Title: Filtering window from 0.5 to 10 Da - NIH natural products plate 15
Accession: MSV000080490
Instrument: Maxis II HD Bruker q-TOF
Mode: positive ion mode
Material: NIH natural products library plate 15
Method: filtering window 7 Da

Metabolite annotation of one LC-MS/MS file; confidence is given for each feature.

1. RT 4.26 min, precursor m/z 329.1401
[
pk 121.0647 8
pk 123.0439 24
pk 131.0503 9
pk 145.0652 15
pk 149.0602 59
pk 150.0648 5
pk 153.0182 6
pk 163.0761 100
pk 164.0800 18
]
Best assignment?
Composition C19H21O5+; not identified further. Estimated probability 1.00.
Peak formulas, by exact mass: m/z 121.0647 C8H9O+; m/z 123.0439 C7H7O2+; m/z 131.0503 C9H7O+; m/z 145.0652 C10H9O+; m/z 149.0602 C9H9O2+; m/z 153.0182 C7H5O4+; m/z 163.0761 C10H11O2+
Possible structures (probability): 1,7-bis(3,4-dihydroxyphenyl)-6-hydroxyheptan-3-one, O=C(CCc1ccc(O)c(O)c1)CCC(O)Cc1ccc(O)c(O)c1 as [M+H-H2O]+ 29%; Hirsutanonol, O=C(CCc1ccc(O)c(O)c1)CC(O)CCc1ccc(O)c(O)c1 as [M+H-H2O]+ 10%; hirsutanone, O=C(C=CCCc1ccc(O)c(O)c1)CCc1ccc(O)c(O)c1 as [M+H]+ 5%; something else 56%

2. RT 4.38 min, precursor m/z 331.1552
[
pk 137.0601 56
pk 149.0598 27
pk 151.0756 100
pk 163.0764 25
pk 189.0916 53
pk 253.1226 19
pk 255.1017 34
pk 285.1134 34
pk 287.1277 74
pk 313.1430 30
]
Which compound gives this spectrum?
Composition C19H23O5+; not identified further. Estimated probability 1.00.
Peak formulas, by exact mass: m/z 137.0601 C8H9O2+; m/z 149.0598 C9H9O2+; m/z 151.0756 C9H11O2+; m/z 163.0764 C10H11O2+; m/z 189.0916 C12H13O2+; m/z 253.1226 C17H17O2+; m/z 255.1017 C16H15O3+; m/z 285.1134 C17H17O4+; m/z 287.1277 C17H19O4+; m/z 313.1430 C19H21O4+

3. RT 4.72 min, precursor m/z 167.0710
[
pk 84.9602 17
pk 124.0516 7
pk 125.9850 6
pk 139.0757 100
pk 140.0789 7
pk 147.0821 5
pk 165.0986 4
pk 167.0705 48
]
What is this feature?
Likely formula C9H10O3 ([M+H]+, ion C9H11O3+). Estimated probability 0.99.
Peak formulas, by exact mass: m/z 139.0757 C8H11O2+; m/z 167.0705 C9H11O3+ (precursor)
Possible structures for C9H10O3 [M+H]+ (probability): 3,4-Dimethoxybenzaldehyde, COc1ccc(C=O)cc1OC 38%; 3,5-Dimethoxybenzaldehyde, COc1cc(C=O)cc(OC)c1 20%; 2,3-Dimethoxybenzaldehyde, COc1cccc(C=O)c1OC 6%; something else 36%

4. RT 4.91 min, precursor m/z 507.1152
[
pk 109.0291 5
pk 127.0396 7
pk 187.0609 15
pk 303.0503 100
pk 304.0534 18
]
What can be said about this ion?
C23H22O13, seen as [M+H]+. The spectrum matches Quercetin-3-O-glucosyl-6''-acetate, CC(=O)OCC1OC(Oc2c(-c3ccc(O)c(O)c3)oc3cc(O)cc(O)c3c2=O)C(O)C(O)C1O (MSI level 2). A positional isomer or stereoisomer could give the same spectrum.
Peak formulas, by exact mass: m/z 109.0291 C6H5O2+; m/z 127.0396 C6H7O3+; m/z 187.0609 C8H11O5+; m/z 303.0503 C15H11O7+

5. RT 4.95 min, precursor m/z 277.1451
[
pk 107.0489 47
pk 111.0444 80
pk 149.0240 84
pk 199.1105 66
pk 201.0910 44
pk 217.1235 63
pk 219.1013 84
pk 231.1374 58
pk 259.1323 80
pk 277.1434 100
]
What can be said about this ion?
Composition C16H21O4+; not identified further. Estimated probability 0.96.
Peak formulas, by exact mass: m/z 107.0489 C7H7O+; m/z 111.0444 C6H7O2+; m/z 149.0240 C8H5O3+; m/z 201.0910 C13H13O2+; m/z 217.1235 C14H17O2+; m/z 219.1013 C13H15O3+; m/z 231.1374 C15H19O2+; m/z 259.1323 C16H19O3+; m/z 277.1434 C16H21O4+ (precursor)

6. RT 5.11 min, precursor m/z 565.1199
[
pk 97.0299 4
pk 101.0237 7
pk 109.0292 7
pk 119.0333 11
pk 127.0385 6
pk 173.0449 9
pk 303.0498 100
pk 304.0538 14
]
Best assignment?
Composition C25H25O15+; not identified further. Estimated probability 1.00.
Peak formulas, by exact mass: m/z 101.0237 C4H5O3+; m/z 109.0292 C6H5O2+; m/z 119.0333 C4H7O4+; m/z 127.0385 C6H7O3+; m/z 173.0449 C7H9O5+; m/z 303.0498 C15H11O7+

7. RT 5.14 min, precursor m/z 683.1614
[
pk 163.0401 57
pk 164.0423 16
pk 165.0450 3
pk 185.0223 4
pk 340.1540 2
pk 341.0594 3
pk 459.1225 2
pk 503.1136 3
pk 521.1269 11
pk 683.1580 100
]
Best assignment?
Likely formula C31H32O16 ([M+Na]+, ion C31H32NaO16+). Estimated probability 0.92.
Peak formulas, by exact mass: m/z 163.0401 C9H7O3+; m/z 185.0223 C9H6NaO3+; m/z 683.1580 C31H32NaO16+ (precursor)
Possible structures for C31H32O16 [M+Na]+ (probability): CC(O)(CC(=O)O)CC(=O)OC1C(OC(=O)C=Cc2ccc(O)c(O)c2)CC(O)(C(=O)O)CC1OC(=O)C=Cc1ccc(O)c(O)c1 17%; COC(=O)C1(O)CC(OC(=O)C=Cc2ccc(O)c(O)c2)C(OC(=O)C(C)(O)CC(=O)O)C(OC(=O)C=Cc2ccc(O)c(O)c2)C1 16%; CC(O)(CC(=O)O)CC(=O)OC1CC(O)(C(=O)O)CC(OC(=O)C=Cc2ccc(O)c(O)c2)C1OC(=O)C=Cc1ccc(O)c(O)c1 7%; something else 60%

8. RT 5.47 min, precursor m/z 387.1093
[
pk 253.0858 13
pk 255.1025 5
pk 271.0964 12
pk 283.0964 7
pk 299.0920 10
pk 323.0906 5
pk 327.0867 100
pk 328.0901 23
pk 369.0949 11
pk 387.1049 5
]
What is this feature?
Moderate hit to 2-[3-[3-hydroxy-4-(4-hydroxyphenyl)-2,5-dimethoxyphenyl]-5-oxo-2H-furan-2-yl]acetic acid, COc1cc(C2=CC(=O)OC2CC(=O)O)c(OC)c(O)c1-c1ccc(O)cc1; C20H18O8 as [M+H]+. The formula is firmer than the structure.
Peak formulas, by exact mass: m/z 253.0858 C16H13O3+; m/z 255.1025 C16H15O3+; m/z 271.0964 C16H15O4+; m/z 283.0964 C17H15O4+; m/z 299.0920 C17H15O5+; m/z 323.0906 C19H15O5+; m/z 327.0867 C18H15O6+; m/z 387.1049 C20H19O8+ (precursor)

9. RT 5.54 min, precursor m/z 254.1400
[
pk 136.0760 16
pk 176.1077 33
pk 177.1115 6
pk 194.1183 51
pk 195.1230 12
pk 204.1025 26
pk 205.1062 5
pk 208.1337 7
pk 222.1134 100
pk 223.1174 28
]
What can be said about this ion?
Likely formula C13H19NO4 ([M+H]+, ion C13H20NO4+). Estimated probability 1.00.
Peak formulas, by exact mass: m/z 136.0760 C8H10NO+; m/z 176.1077 C11H14NO+; m/z 194.1183 C11H16NO2+; m/z 204.1025 C12H14NO2+; m/z 208.1337 C12H18NO2+; m/z 222.1134 C12H16NO3+

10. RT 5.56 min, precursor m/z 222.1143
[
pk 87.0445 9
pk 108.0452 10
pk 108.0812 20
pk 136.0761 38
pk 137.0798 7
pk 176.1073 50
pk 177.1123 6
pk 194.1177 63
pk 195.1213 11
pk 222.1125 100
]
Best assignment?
Composition C12H16NO3+; not identified further. Estimated probability 0.99.
Peak formulas, by exact mass: m/z 87.0445 C4H7O2+; m/z 108.0452 C6H6NO+; m/z 108.0812 C7H10N+; m/z 136.0761 C8H10NO+; m/z 176.1073 C11H14NO+; m/z 194.1177 C11H16NO2+; m/z 222.1125 C12H16NO3+ (precursor)

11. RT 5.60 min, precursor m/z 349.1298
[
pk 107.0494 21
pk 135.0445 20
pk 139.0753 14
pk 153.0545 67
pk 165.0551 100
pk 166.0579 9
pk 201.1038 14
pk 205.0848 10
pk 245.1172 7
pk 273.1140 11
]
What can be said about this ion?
Likely formula C18H20O7 ([M+H]+, ion C18H21O7+). Estimated probability 0.96.
Peak formulas, by exact mass: m/z 107.0494 C7H7O+; m/z 135.0445 C8H7O2+; m/z 139.0753 C8H11O2+; m/z 153.0545 C8H9O3+; m/z 165.0551 C9H9O3+; m/z 245.1172 C15H17O3+; m/z 273.1140 C16H17O4+
Possible structures (probability): COC1(C)C(O)C(=O)C(C)=C2Oc3c(C)c(O)cc(C)c3C(=O)OC21 as [M+H]+ 6%; Roseopurpurin A, COC1(C)C(O)C(O)=C(C)C(=O)C1Oc1c(C)c(O)cc(C)c1C(=O)O as [M+H-H2O]+ 5%; Roseopurpurin C, COC1(C)C(O)C(=O)C(C)=C2OC(=O)c3c(C)cc(O)c(C)c3OC21 as [M+H]+ 5%; something else 84%

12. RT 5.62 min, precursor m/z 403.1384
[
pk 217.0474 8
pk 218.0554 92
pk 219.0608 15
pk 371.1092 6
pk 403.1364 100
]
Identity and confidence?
Composition C19H24NaO8+; not identified further. Estimated probability 1.00.
Peak formulas, by exact mass: m/z 217.0474 C10H10NaO4+; m/z 218.0554 C10H11NaO4+•; m/z 371.1092 C18H20NaO7+; m/z 403.1364 C19H24NaO8+ (precursor)

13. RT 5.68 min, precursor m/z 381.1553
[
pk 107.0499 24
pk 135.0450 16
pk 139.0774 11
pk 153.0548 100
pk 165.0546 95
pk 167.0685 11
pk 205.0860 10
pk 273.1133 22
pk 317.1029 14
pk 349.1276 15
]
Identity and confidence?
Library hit: methyl 4-(4,6-dihydroxy-5-methoxy-2,5-dimethyl-3-oxocyclohexen-1-yl)oxy-2-hydroxy-3,6-dimethylbenzoate; C19H24O8; [M+H]+; c1(OC2=C(C)C(=O)C(O)C(C)(OC)C2O)cc(C)c(C(=O)OC)c(O)c1C. Alternative with the same formula: methyl 2-(4,5-dihydroxy-6-methoxy-3,6-dimethyl-2-oxocyclohex-3-en-1-yl)oxy-4-hydroxy-3,6-dimethylbenzoate (COC(=O)c1c(C)cc(O)c(C)c1OC1C(=O)C(C)=C(O)C(O)C1(C)OC).
Peak formulas, by exact mass: m/z 107.0499 C7H7O+; m/z 135.0450 C8H7O2+; m/z 153.0548 C8H9O3+; m/z 165.0546 C9H9O3+; m/z 205.0860 C12H13O3+; m/z 273.1133 C16H17O4+; m/z 317.1029 C17H17O6+; m/z 349.1276 C18H21O7+

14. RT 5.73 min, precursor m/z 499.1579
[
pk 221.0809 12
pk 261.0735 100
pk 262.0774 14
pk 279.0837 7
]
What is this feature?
Composition C24H28NaO10+; not identified further. Estimated probability 0.99.
Peak formulas, by exact mass: m/z 221.0809 C12H13O4+; m/z 261.0735 C12H14NaO5+; m/z 279.0837 C12H16NaO6+

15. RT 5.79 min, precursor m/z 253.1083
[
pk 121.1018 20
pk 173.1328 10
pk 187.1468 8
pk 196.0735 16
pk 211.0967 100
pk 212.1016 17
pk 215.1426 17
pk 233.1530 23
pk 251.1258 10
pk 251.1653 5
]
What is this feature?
Composition C13H17O5+; not identified further. Estimated probability 0.99.
Peak formulas, by exact mass: m/z 121.1018 C9H13+; m/z 196.0735 C10H12O4+•; m/z 211.0967 C11H15O4+
Possible structures for C13H18O6 [M+H-H2O]+ (probability): COc1cc(CCC(=O)O)c(OC)c(OC)c1OC (in silico) 8%; COc1cc(OC)c(OC)c(CCC(=O)O)c1OC (in silico) 4%; COc1cc(OC)c(OC)c(OC)c1CCC(=O)O (in silico) 3%; something else 85%

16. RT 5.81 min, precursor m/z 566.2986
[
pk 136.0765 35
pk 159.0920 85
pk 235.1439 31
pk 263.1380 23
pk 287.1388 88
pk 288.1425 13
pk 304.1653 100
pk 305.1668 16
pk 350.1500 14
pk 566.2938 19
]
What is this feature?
Likely formula C30H39N5O6 ([M+H]+, ion C30H40N5O6+). Estimated probability 0.99.
Peak formulas, by exact mass: m/z 136.0765 C8H10NO+; m/z 159.0920 C10H11N2+; m/z 235.1439 C13H19N2O2+; m/z 287.1388 C16H19N2O3+; m/z 304.1653 C16H22N3O3+; m/z 350.1500 C20H20N3O3+; m/z 566.2938 C30H40N5O6+ (precursor)
Possible structures for C30H39N5O6 [M+H]+ (probability): CC(C)C(N)C(=O)NC(Cc1ccc(O)cc1)C(=O)NC(Cc1c[nH]c2ccccc12)C(=O)NC(C(=O)O)C(C)C (in silico) 19%; something else 81%

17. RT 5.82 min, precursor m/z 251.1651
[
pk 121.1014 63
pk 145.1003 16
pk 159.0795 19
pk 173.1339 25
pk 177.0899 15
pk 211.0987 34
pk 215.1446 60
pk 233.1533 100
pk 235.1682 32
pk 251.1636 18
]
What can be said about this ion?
Likely formula C15H22O3 ([M+H]+, ion C15H23O3+). Estimated probability 0.98.
Peak formulas, by exact mass: m/z 121.1014 C9H13+; m/z 173.1339 C13H17+; m/z 215.1446 C15H19O+; m/z 233.1533 C15H21O2+; m/z 251.1636 C15H23O3+ (precursor)
Possible structures for C15H22O3 [M+H]+ (probability): 2-cis,4-trans-xanthoxin, CC(C=CC12OC1(C)CC(O)CC2(C)C)=CC=O 15%; something else 85%

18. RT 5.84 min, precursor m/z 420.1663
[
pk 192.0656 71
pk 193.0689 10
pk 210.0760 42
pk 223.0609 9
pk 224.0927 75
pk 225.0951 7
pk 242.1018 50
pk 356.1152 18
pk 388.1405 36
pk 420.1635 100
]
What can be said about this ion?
Likely formula C21H25NO8 ([M+H]+, ion C21H26NO8+). Estimated probability 0.99.
Peak formulas, by exact mass: m/z 192.0656 C10H10NO3+; m/z 210.0760 C10H12NO4+; m/z 223.0609 C11H11O5+; m/z 224.0927 C11H14NO4+; m/z 242.1018 C11H16NO5+; m/z 356.1152 C19H18NO6+; m/z 388.1405 C20H22NO7+; m/z 420.1635 C21H26NO8+ (precursor)
Possible structures for C21H25NO8 [M+H]+ (probability): COC(=O)C1=C(C)N=C(C)C(C(=O)OC)C1c1cc(C(=O)OC)c(OC)cc1OC 11%; something else 89%

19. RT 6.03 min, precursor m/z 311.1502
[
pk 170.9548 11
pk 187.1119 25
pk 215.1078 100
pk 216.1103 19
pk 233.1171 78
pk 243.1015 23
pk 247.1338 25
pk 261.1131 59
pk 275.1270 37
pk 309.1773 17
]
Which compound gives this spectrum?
Likely formula C16H22O6 ([M+H]+, ion C16H23O6+). Estimated probability 0.94.
Peak formulas, by exact mass: m/z 187.1119 C13H15O+; m/z 215.1078 C14H15O2+; m/z 233.1171 C14H17O3+; m/z 243.1015 C15H15O3+; m/z 247.1338 C15H19O3+; m/z 261.1131 C15H17O4+; m/z 275.1270 C16H19O4+

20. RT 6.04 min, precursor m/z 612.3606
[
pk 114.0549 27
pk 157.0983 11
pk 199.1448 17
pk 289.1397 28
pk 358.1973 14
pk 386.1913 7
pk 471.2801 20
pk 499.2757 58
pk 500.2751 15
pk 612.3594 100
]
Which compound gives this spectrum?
C29H49N5O9, [M+H]+: Destruxin Ed1 or an isomer (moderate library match). CCC(C)C1NC(=O)C2CCCN2C(=O)C(CC(O)CO)OC(=O)CCNC(=O)C(C)N(C)C(=O)C(C(C)C)N(C)C1=O.
Peak formulas, by exact mass: m/z 114.0549 C5H8NO2+; m/z 157.0983 C7H13N2O2+; m/z 199.1448 C10H19N2O2+; m/z 289.1397 C12H21N2O6+; m/z 358.1973 C16H28N3O6+; m/z 471.2801 C22H39N4O7+; m/z 499.2757 C23H39N4O8+; m/z 612.3594 C29H50N5O9+ (precursor)
